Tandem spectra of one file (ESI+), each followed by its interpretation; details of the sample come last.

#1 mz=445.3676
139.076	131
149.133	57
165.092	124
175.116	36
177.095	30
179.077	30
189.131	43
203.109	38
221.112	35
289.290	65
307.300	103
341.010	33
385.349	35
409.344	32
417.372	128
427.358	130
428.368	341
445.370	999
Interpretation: Best ion formula, uncertain: C29H49O3+. RT 5.6 min.
Fragment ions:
  m/z 139.076 C8H11O2+
  m/z 149.133 C11H17+
  m/z 165.092 C10H13O2+
  m/z 203.109 C13H15O2+
  m/z 289.290 C21H37+
  m/z 307.300 C21H39O+
  m/z 385.349 C27H45O+ (loss of C2H4O2)
  m/z 417.372 C28H49O2+ (loss of CO)
  m/z 427.358 C29H47O2+ (loss of H2O)
  m/z 428.368 C29H48O2+•
  m/z 445.370 precursor

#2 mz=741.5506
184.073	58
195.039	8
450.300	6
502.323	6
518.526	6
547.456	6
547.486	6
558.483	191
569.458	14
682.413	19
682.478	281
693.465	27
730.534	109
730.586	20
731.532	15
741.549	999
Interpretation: Ion C39H79N2NaO7P+, likely [M+Na]+ of C39H79N2O7P; structure open. RT 5.6 min.
Fragment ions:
  m/z 682.478 C36H70NNaO7P+ (loss of C3H9N)
  m/z 741.549 precursor

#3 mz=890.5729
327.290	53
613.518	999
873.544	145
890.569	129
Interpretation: Ion C46H85NO13P+, likely [M+NH4]+ of C46H81O13P; structure open. RT 5.6 min.
Fragment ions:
  m/z 327.290 C20H39O3+
  m/z 613.518 C40H69O4+
  m/z 890.569 precursor

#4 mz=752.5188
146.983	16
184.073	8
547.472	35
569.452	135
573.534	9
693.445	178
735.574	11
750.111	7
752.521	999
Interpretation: Ion C40H76NNaO8P+, likely [M+Na]+ of C40H76NO8P; structure open. RT 5.7 min.
Fragment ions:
  m/z 146.983 C2H5NaO4P+
  m/z 693.445 C37H67NaO8P+ (loss of C3H9N)
  m/z 752.521 precursor

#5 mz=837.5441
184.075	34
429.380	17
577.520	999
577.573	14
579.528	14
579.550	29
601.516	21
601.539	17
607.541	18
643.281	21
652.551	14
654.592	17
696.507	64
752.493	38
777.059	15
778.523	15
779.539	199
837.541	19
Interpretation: Lipid PI 34:1 (C43H81O13P, [M+H]+); chains and positions are not fixed. RT 5.8 min.
Fragment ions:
  m/z 577.520 C37H69O4+

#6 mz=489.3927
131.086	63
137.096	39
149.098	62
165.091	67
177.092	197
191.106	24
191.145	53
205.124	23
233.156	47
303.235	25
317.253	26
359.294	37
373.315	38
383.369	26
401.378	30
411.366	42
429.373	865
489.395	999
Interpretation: Ion formula C31H53O4+; adduct and structure open. RT 5.8 min.
Fragment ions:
  m/z 131.086 C10H11+
  m/z 137.096 C9H13O+
  m/z 165.091 C10H13O2+
  m/z 177.092 C11H13O2+
  m/z 191.145 C13H19O+
  m/z 359.294 C24H39O2+
  m/z 411.366 C29H47O+ (loss of C2H6O3)
  m/z 429.373 C29H49O2+ (loss of C2H4O2)
  m/z 489.395 precursor

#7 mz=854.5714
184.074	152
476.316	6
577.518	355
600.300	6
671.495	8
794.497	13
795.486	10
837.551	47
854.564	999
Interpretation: Precursor ion composition C43H85NO13P+; no structure assigned. RT 5.8 min.
Fragment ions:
  m/z 184.074 C5H15NO4P+
  m/z 577.518 C37H69O4+
  m/z 837.551 C43H82O13P+ (loss of NH3)

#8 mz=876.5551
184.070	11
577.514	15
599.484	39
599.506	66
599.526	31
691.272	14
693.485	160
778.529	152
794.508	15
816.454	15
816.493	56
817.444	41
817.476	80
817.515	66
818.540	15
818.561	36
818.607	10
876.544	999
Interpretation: Formula only (level 4): ion C45H83NO13P+; adduct uncertain. RT 5.8 min.
Fragment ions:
  m/z 599.506 C39H67O4+
  m/z 599.526 C36H71O6+
  m/z 817.515 C42H76NO12P+•

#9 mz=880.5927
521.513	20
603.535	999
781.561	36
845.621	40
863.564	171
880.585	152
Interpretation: Level 3: PI 36:2 | C45H83O13P | [M+NH4]+. Sum composition; the individual chains are not resolved. RT 5.9 min.
Fragment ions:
  m/z 603.535 C39H71O4+
  m/z 863.564 C45H84O13P+ (loss of NH3)
  m/z 880.585 precursor

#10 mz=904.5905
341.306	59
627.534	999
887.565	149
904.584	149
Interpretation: Ion C47H87NO13P+, likely [M+NH4]+ of C47H83O13P; structure open. RT 6.0 min.
Fragment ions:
  m/z 341.306 C21H41O3+
  m/z 627.534 C41H71O4+
  m/z 887.565 C47H84O13P+ (loss of NH3)
  m/z 904.584 precursor

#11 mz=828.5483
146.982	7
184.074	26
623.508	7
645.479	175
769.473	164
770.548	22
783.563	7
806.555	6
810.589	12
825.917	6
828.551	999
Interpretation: Ion C46H80NNaO8P+, likely [M+Na]+ of C46H80NO8P; structure open. RT 6.0 min.

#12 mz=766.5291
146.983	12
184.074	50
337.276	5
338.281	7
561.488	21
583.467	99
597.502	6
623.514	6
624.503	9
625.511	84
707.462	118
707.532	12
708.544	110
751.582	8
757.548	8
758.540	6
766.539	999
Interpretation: Ion formula C41H78NNaO8P+; adduct and structure open. Class: Glycerophospholipids. RT 6.0 min.
Fragment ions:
  m/z 146.983 C2H5NaO4P+
  m/z 337.276 C21H37O3+
  m/z 624.503 C40H66NO4+
  m/z 707.462 C38H69NaO8P+ (loss of C3H9N)
  m/z 766.539 precursor

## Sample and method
Organism: Homo sapiens
Sample metadata: time: about 3 weeks, before tenth ECT; treatment: electroconvulsive therapy; clinical group: treatment-resistant depression; material: blood plasma; method: QTOF positive mode
Project: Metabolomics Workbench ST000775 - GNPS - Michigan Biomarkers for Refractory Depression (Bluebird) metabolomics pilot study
